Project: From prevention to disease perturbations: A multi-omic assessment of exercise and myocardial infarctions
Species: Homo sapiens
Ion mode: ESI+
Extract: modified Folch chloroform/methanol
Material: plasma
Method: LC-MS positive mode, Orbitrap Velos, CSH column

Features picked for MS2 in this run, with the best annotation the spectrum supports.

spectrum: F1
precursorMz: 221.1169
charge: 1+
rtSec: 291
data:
  125.060: 1  # C7H9O2+ (C6H8O lost)
  137.060: 5  # C8H9O2+ (C5H8O lost)
  151.112: 2  # C10H15O+ (C3H2O2 lost)
  165.055: 24  # C9H9O3+ (C4H8 lost)
  175.112: 2  # C12H15O+ (CH2O2 lost)
  179.107: 10  # C11H15O2+ (C2H2O lost)
  193.122: 13  # C12H17O2+ (CO lost)
  203.107: 1  # C13H15O2+ (H2O lost)
  221.117: 100  # C13H17O3+ (precursor)
Result: Composition C13H17O3+; not identified further. Estimated probability 1.00.

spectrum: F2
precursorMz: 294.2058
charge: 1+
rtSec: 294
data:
  161.096: 16  # C11H13O+
  165.054: 5  # C9H9O3+
  175.111: 4  # C12H15O+
  203.106: 41
  221.117: 100  # C13H17O3+ (C4H11N lost)
  294.205: 3  # C17H28NO3+ (precursor)
Result: Composition C17H28NO3+; not identified further. Estimated probability 1.00.

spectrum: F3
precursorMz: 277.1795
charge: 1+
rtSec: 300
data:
  98.975: 2
  149.023: 3
  161.060: 5  # C10H9O2+
  163.075: 17  # C10H11O2+
  165.054: 7  # C9H9O3+
  175.111: 4  # C12H15O+
  193.122: 2
  203.107: 8  # C13H15O2+ (C4H10O lost)
  219.138: 24  # C14H19O2+ (C3H6O lost)
  221.117: 70  # C13H17O3+ (C4H8 lost)
  259.169: 11  # C17H23O2+ (H2O lost)
  277.179: 100  # C17H25O3+ (precursor)
Result: Composition C17H25O3+; not identified further. Estimated probability 1.00.

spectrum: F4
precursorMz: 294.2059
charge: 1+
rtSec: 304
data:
  161.096: 17  # C11H13O+
  165.054: 4  # C9H9O3+
  175.112: 4
  203.106: 42
  221.117: 100  # C13H17O3+ (C4H11N lost)
Result: Composition C17H28NO3+; not identified further. Estimated probability 1.00.

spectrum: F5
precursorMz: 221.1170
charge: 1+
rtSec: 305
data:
  137.060: 2
  161.096: 2
  165.055: 45  # C9H9O3+ (C4H8 lost)
  179.107: 33  # C11H15O2+ (C2H2O lost)
  193.122: 3  # C12H17O2+ (CO lost)
  203.107: 3  # C13H15O2+ (H2O lost)
  221.117: 100  # C13H17O3+ (precursor)
Result: Composition C13H17O3+; not identified further. Estimated probability 1.00.

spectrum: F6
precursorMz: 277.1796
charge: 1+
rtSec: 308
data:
  133.065: 3
  161.060: 17  # C10H9O2+
  161.094: 3
  163.075: 45  # C10H11O2+
  165.055: 3
  175.112: 10  # C12H15O+
  179.070: 4  # C10H11O3+ (C7H14 lost)
  203.107: 23  # C13H15O2+ (C4H10O lost)
  217.122: 4  # C14H17O2+ (C3H8O lost)
  217.159: 3
  219.138: 73  # C14H19O2+ (C3H6O lost)
  221.117: 84  # C13H17O3+ (C4H8 lost)
  259.169: 17  # C17H23O2+ (H2O lost)
  277.180: 100  # C17H25O3+ (precursor)
Result: Composition C17H25O3+; not identified further. Estimated probability 1.00.

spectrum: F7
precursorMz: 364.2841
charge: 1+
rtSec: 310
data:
  128.953: 1
  133.086: 1
  148.908: 1
  164.922: 1
  237.046: 1
  243.098: 3
  273.866: 1
  284.870: 3
  308.692: 1
  319.263: 2  # C21H35O2+ (CH3NO lost)
  329.247: 4  # C22H33O2+ (H2O + NH3 lost)
  346.267: 1
  347.257: 14  # C22H35O3+ (NH3 lost)
  364.283: 100  # C22H38NO3+ (precursor)
Result: Composition C22H38NO3+; not identified further. Estimated probability 0.93.
Candidates for C22H34O3 [M+NH4]+, with the chance of each: CCC1(O)CCCC2C3CCC4CC(=O)CCC4(C)C3C(=O)CC21C 9% | CC(=O)C1C(CO)CC2C3CCC4CC(=O)CCC4(C)C3CCC21C 3% | not listed 88%

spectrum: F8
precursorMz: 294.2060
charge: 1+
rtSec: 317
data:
  161.096: 13  # C11H13O+
  175.111: 4  # C12H15O+
  203.107: 41
  221.117: 100  # C13H17O3+ (C4H11N lost)
Result: Composition C17H28NO3+; not identified further. Estimated probability 1.00.

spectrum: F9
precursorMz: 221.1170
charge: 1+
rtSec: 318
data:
  137.060: 2
  165.055: 43  # C9H9O3+ (C4H8 lost)
  179.107: 31  # C11H15O2+ (C2H2O lost)
  193.122: 2  # C12H17O2+ (CO lost)
  203.107: 3  # C13H15O2+ (H2O lost)
  221.117: 100  # C13H17O3+ (precursor)
Result: Composition C13H17O3+; not identified further. Estimated probability 1.00.

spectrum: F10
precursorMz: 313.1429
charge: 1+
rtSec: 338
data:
  91.054: 100  # C7H7+
  95.085: 6  # C7H11+
  97.046: 3
  131.170: 3
  132.132: 3
  149.023: 79  # C8H5O3+
  238.759: 4
  255.891: 4
  257.248: 7
  271.166: 6
Result: Benzyl butyl phthalate, CCCCOC(=O)c1ccccc1C(=O)OCc1ccccc1 or a close isomer (C19H20O4, [M+H]+). Estimated probability 0.93.
Candidates for C19H20O4 [M+H]+, with the chance of each: Benzyl butyl phthalate, CCCCOC(=O)c1ccccc1C(=O)OCc1ccccc1 93% | not listed 7%

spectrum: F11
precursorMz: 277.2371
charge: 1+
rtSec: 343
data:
  98.975: 4
  107.070: 6  # C4H11O3+
  133.086: 51
  151.096: 100  # C6H15O4+
  165.055: 5
  172.121: 4
  221.117: 31
  235.170: 5
  259.205: 4
Result: Likely formula C15H32O4 ([M+H]+, ion C15H33O4+). Class: Organooxygen compounds. Estimated probability 0.94.
Candidates for C15H32O4 [M+H]+, with the chance of each: 2-[2-(2-nonoxyethoxy)ethoxy]ethanol, CCCCCCCCCOCCOCCOCCO 38% | not listed 62%

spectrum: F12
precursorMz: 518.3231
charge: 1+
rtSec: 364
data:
  104.107: 40  # C5H14NO+
  184.073: 100  # C5H15NO4P+
  500.313: 10  # C26H47NO6P+ (H2O lost)
  518.324: 19  # C26H49NO7P+ (precursor)
Result: Lipid: LPC 18:3 (C26H48NO7P, [M+H]+). Double-bond position and branching are not determined.

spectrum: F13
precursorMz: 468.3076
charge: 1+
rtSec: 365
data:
  104.107: 45  # C5H14NO+
  184.073: 100  # C5H15NO4P+
  258.110: 3
  285.243: 5  # C17H33O3+
  450.298: 13  # C22H45NO6P+ (H2O lost)
  468.309: 30  # C22H47NO7P+ (precursor)
Result: Level 3: LPC 14:0 | C22H46NO7P | [M+H]+. Branching and the place of the chain on the backbone are not determined.

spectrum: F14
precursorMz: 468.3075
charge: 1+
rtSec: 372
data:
  104.107: 47  # C5H14NO+
  184.073: 100  # C5H15NO4P+
  285.242: 4  # C17H33O3+
  450.298: 12  # C22H45NO6P+ (H2O lost)
  468.308: 27  # C22H47NO7P+ (precursor)
Result: [M+H]+ of LPC 14:0, C22H46NO7P (rule-based lipid annotation). The spectrum gives chain length, not branching or attachment site.

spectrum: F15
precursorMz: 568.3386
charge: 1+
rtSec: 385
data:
  104.107: 46  # C5H14NO+
  184.073: 100  # C5H15NO4P+
  550.329: 10  # C30H49NO6P+ (H2O lost)
  568.339: 15  # C30H51NO7P+ (precursor)
Result: Fragments are those of a lysophosphatidylcholine. Mass fits LPC 22:6, C30H50NO7P, as [M+H]+.

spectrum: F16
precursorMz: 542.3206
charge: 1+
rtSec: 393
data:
  146.982: 64  # C2H5NaO4P+
  337.274: 31  # C21H37O3+
  359.256: 8  # C21H36NaO3+
  483.248: 100  # C23H41NaO7P+ (C3H9N lost)
  542.322: 30  # C26H50NNaO7P+ (precursor)
Result: Likely formula C26H50NO7P ([M+Na]+, ion C26H50NNaO7P+). Estimated probability 0.96.

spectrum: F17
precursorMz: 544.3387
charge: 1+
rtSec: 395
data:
  104.107: 45  # C5H14NO+
  184.073: 100  # C5H15NO4P+
  258.110: 3
  526.330: 11  # C28H49NO6P+ (H2O lost)
  544.340: 19  # C28H51NO7P+ (precursor)
Result: Lipid: LPC 20:4 (C28H50NO7P, [M+H]+).

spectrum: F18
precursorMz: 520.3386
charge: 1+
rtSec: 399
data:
  104.107: 36  # C5H14NO+
  184.073: 100  # C5H15NO4P+
  502.330: 10  # C26H49NO6P+ (H2O lost)
  520.340: 18  # C26H51NO7P+ (precursor)
Result: Lipid: LPC 18:2 (C26H50NO7P, [M+H]+). Double-bond position and branching are not determined.

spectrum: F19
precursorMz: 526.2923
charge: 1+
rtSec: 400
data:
  91.054: 9  # C7H7+
  93.070: 9  # C7H9+
  105.070: 9  # C8H9+
  119.085: 13  # C9H11+
  125.000: 43  # C2H6O4P+
  131.086: 12  # C10H11+
  133.101: 11  # C10H13+
  145.101: 9  # C11H13+
  163.015: 23  # C5H8O4P+
  181.026: 95  # C5H10O5P+
  184.073: 10  # C5H15NO4P+
  354.279: 17  # C24H36NO+
  385.274: 100  # C25H37O3+
  467.255: 25  # C25H40O6P+ (C2H5NO lost)
Result: Composition C27H45NO7P+; not identified further. Estimated probability 1.00.

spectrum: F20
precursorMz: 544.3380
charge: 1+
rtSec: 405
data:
  104.107: 48  # C5H14NO+
  184.073: 100  # C5H15NO4P+
  484.251: 6
  485.254: 6
  526.329: 10  # C28H49NO6P+ (H2O lost)
  544.339: 17  # C28H51NO7P+ (precursor)
Result: lysophosphatidylcholine; LPC 20:4; C28H50NO7P; [M+H]+.

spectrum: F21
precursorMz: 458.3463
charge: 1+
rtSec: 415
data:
  121.065: 79  # C8H9O+
  133.086: 96
  147.081: 14  # C10H11O+
  165.091: 96  # C10H13O2+
  177.112: 17
  195.003: 7
  209.117: 42  # C12H17O3+
  227.128: 11  # C12H19O4+
  247.206: 34  # C17H27O+
  271.154: 9  # C14H23O5+
  291.232: 52
  315.180: 100  # C16H27O6+
  337.273: 14  # C21H37O3+
  441.322: 8  # C25H45O6+ (NH3 lost)
Result: Likely formula C25H44O6 ([M+NH4]+, ion C25H48NO6+). Class: Benzene and substituted derivatives. Estimated probability 1.00.
Candidates for C25H44O6 [M+NH4]+, with the chance of each: CCCCCCC(C)(C)c1ccc(OCCOCCOCCOCCOCCO)cc1 43% | CCCCCCCCCc1ccc(OCCOCCOCCOCCOCCO)cc1 11% | CCCCCC(C)(CC)c1ccc(OCCOCCOCCOCCOCCO)cc1 4% | CCC(C)CCC(CC)c1ccc(OCCOCCOCCOCCOCCO)cc1 4% | not listed 38%

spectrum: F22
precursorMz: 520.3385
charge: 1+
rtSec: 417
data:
  104.107: 44  # C5H14NO+
  184.073: 100  # C5H15NO4P+
  502.329: 11  # C26H49NO6P+ (H2O lost)
  520.340: 22  # C26H51NO7P+ (precursor)
Result: LPC 18:2, C26H50NO7P, [M+H]+; lysophosphatidylcholine by its class-specific fragments.

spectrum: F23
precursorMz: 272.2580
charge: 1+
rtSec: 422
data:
  90.055: 5  # C3H8NO2+
  244.263: 71  # C15H34NO+ (CO lost)
  245.267: 3
  254.248: 29  # C16H32NO+ (H2O lost)
  272.259: 100  # C16H34NO2+ (precursor)
Result: Likely formula C16H33NO2 ([M+H]+, ion C16H34NO2+). Estimated probability 0.84.

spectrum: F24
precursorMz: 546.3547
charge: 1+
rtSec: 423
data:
  104.107: 37  # C5H14NO+
  184.073: 100  # C5H15NO4P+
  528.345: 11  # C28H51NO6P+ (H2O lost)
  546.355: 20  # C28H53NO7P+ (precursor)
Result: Lipid: LPC 20:3 (C28H52NO7P, [M+H]+).

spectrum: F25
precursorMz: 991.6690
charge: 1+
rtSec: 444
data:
  104.107: 53  # C5H14NO+
  184.074: 91  # C5H15NO4P+
  185.077: 4
  258.110: 3
  478.330: 19
  479.333: 5
  496.340: 100
  497.343: 24
Result: Composition C48H101N2O14P2+; not identified further. Estimated probability 0.98.

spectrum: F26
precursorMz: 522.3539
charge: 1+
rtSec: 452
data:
  104.107: 36  # C5H14NO+
  184.073: 100  # C5H15NO4P+
  504.345: 10  # C26H51NO6P+ (H2O lost)
  522.356: 21  # C26H53NO7P+ (precursor)
Result: Lipid: LPC 18:1 (C26H52NO7P, [M+H]+).

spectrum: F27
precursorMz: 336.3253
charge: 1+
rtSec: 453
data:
  95.085: 19  # C7H11+
  97.101: 12  # C7H13+
  109.101: 18  # C8H13+
  114.091: 8  # C6H12NO+
  121.101: 10  # C9H13+
  123.117: 14  # C9H15+
  128.107: 9  # C7H14NO+
  135.117: 11  # C10H15+
  149.133: 9  # C11H17+
  161.133: 8  # C12H17+
  175.148: 8  # C13H19+
  301.289: 60  # C22H37+ (H2O + NH3 lost)
  319.300: 100  # C22H39O+ (NH3 lost)
  336.326: 84  # C22H42NO+ (precursor)
Result: Composition C22H42NO+; not identified further. Estimated probability 0.99.

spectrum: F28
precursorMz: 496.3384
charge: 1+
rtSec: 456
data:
  104.107: 47  # C5H14NO+
  184.073: 100  # C5H15NO4P+
  313.274: 4
  478.329: 12  # C24H49NO6P+ (H2O lost)
  496.340: 28  # C24H51NO7P+ (precursor)
Result: Fragments are those of a lysophosphatidylcholine. Mass fits LPC 16:0, C24H50NO7P, as [M+H]+. Branching and the place of the chain on the backbone are not determined.

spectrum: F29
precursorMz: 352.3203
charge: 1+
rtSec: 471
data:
  95.085: 21  # C7H11+
  97.101: 5  # C7H13+
  109.101: 16  # C8H13+
  121.101: 5  # C9H13+
  123.117: 11  # C9H15+
  135.117: 6  # C10H15+
  137.133: 7  # C10H17+
  149.133: 8  # C11H17+
  195.138: 5  # C12H19O2+
  223.169: 5  # C14H23O2+
  299.274: 6  # C22H35+ (2 H2O + NH3 lost)
  307.300: 19  # C21H39O+ (CH3NO lost)
  317.284: 25  # C22H37O+ (H2O + NH3 lost)
  335.294: 100  # C22H39O2+ (NH3 lost)
Result: Composition C22H42NO2+; not identified further. Estimated probability 0.99.

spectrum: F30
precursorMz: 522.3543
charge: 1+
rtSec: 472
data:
  104.107: 46  # C5H14NO+
  184.073: 100  # C5H15NO4P+
  339.289: 3
  504.345: 13  # C26H51NO6P+ (H2O lost)
  522.355: 26  # C26H53NO7P+ (precursor)
Result: Lipid: LPC 18:1 (C26H52NO7P, [M+H]+).

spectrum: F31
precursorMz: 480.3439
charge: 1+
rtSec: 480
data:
  104.107: 21  # C5H14NO+
  125.000: 2  # C2H6O4P+
  166.063: 1  # C5H13NO3P+
  181.026: 6  # C5H10O5P+
  184.073: 8  # C5H15NO4P+
  240.100: 10  # C8H19NO5P+
  339.289: 2  # C21H39O3+
  480.345: 100  # C24H51NO6P+ (precursor)
Result: Likely formula C24H50NO6P ([M+H]+, ion C24H51NO6P+). Class: Glycerophospholipids. Estimated probability 0.96.

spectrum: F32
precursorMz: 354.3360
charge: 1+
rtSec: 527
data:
  95.085: 38  # C7H11+
  97.101: 86  # C7H13+
  109.101: 30  # C8H13+
  111.117: 63  # C8H15+
  123.117: 25  # C9H15+
  125.132: 24  # C9H17+
  175.148: 20  # C13H19+
  295.194: 41
  301.289: 48  # C22H37+ (2 H2O + NH3 lost)
  309.315: 56  # C21H41O+ (CH3NO lost)
  319.299: 100  # C22H39O+ (H2O + NH3 lost)
  336.326: 23  # C22H42NO+ (H2O lost)
  337.310: 64  # C22H41O2+ (NH3 lost)
  354.337: 32  # C22H44NO2+ (precursor)
Result: Likely formula C22H43NO2 ([M+H]+, ion C22H44NO2+). Estimated probability 0.71.

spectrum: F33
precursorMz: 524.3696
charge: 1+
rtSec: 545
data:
  104.107: 47  # C5H14NO+
  184.073: 100  # C5H15NO4P+
  258.110: 3
  341.305: 4
  506.360: 13  # C26H53NO6P+ (H2O lost)
  524.371: 28  # C26H55NO7P+ (precursor)
Result: LPC 18:0, C26H54NO7P, [M+H]+; lysophosphatidylcholine by its class-specific fragments. The spectrum gives chain length, not branching or attachment site.
